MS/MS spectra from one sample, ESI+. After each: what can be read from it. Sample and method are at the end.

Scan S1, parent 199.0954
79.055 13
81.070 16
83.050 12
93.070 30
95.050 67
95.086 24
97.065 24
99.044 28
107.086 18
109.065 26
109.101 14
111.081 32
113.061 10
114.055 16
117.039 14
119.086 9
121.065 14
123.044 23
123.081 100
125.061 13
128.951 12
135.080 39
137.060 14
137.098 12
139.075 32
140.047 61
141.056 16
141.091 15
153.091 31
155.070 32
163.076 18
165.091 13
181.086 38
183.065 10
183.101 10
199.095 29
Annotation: Likely formula C10H14O4 ([M+H]+, ion C10H15O4+). (p = 0.92). Elutes at 75 s.

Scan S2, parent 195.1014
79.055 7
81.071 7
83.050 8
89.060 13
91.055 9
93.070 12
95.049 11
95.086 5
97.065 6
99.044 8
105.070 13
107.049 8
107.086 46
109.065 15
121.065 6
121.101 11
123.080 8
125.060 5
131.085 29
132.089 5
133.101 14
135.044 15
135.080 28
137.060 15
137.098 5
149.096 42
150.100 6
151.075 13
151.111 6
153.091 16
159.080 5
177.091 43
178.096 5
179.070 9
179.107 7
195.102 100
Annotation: The ion is C11H15O3+. (p = 1.00). Elutes at 85 s.

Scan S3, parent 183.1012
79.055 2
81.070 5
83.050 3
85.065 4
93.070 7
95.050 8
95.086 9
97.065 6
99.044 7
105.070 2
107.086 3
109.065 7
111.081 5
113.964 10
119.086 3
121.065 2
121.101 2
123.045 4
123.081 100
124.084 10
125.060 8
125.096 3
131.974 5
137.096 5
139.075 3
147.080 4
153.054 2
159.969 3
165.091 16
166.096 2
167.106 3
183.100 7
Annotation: The ion is C10H15O3+. (p = 0.99). Elutes at 83 s.

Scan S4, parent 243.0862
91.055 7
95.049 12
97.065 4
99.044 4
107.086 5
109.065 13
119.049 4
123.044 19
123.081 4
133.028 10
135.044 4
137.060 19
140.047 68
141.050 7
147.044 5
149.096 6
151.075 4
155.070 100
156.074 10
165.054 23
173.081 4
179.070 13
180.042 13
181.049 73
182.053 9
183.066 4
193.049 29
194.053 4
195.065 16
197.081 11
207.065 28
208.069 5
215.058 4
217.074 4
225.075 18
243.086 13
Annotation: Likely formula C11H14O6 ([M+H]+, ion C11H15O6+). Likely class: Organooxygen compounds. (p = 0.98). Elutes at 80 s.
Possible structures for C11H14O6 [M+H]+ (probability): 2,3-dihydroxy-1-(4-hydroxy-3,5-dimethoxyphenyl)propan-1-one, COc1cc(C(=O)C(O)CO)cc(OC)c1O (48%); methyl 2-hydroxy-2-(4-hydroxy-3,5-dimethoxyphenyl)acetate, COC(=O)C(O)c1cc(OC)c(O)c(OC)c1 (4%); none of these (48%)

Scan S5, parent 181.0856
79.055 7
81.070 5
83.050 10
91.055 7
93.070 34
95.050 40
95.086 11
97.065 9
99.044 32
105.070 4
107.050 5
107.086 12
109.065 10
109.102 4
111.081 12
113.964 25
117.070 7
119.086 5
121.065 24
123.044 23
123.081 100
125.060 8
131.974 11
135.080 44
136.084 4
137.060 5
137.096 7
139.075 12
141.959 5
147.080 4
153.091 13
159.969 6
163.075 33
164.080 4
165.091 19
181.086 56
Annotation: The ion is C10H13O3+. (p = 1.00). Elutes at 85 s.

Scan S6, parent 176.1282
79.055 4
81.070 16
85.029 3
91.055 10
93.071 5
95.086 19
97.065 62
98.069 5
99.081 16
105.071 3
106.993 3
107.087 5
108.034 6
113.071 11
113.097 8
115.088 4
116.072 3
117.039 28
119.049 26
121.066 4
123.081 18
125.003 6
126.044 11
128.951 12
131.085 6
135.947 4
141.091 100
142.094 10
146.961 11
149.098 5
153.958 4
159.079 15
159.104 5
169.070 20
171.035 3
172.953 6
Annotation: Likely formula C8H14O3 ([M+NH4]+, ion C8H18NO3+). (p = 0.98). Elutes at 75 s.

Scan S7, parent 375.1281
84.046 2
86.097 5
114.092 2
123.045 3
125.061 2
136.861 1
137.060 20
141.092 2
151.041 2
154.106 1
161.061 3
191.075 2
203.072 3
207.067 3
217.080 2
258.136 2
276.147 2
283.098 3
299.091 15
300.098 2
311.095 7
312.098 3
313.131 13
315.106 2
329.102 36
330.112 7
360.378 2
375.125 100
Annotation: No confident match or formula. Elutes at 75 s.

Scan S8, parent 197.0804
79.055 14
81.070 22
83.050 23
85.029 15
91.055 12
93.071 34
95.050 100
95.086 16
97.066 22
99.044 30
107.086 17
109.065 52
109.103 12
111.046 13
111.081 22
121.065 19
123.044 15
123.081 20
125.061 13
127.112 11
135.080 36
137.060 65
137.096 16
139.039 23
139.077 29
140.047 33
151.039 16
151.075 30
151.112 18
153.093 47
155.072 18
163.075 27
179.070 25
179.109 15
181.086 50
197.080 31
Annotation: Tentative composition C10H13O4+. Possibly formed in the source. (p = 0.88). Elutes at 82 s.

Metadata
Organism listed for the study: Bike
MS platform: Q Exactive
Preparation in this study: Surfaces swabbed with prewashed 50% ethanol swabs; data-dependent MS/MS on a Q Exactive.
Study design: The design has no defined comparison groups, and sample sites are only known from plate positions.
Extract: 50% ethanol swab
Setting: bike and helmet surfaces
Material: swab of bike, helmet or lock surface
Study: Wide MS Course Human Habitat Group 1
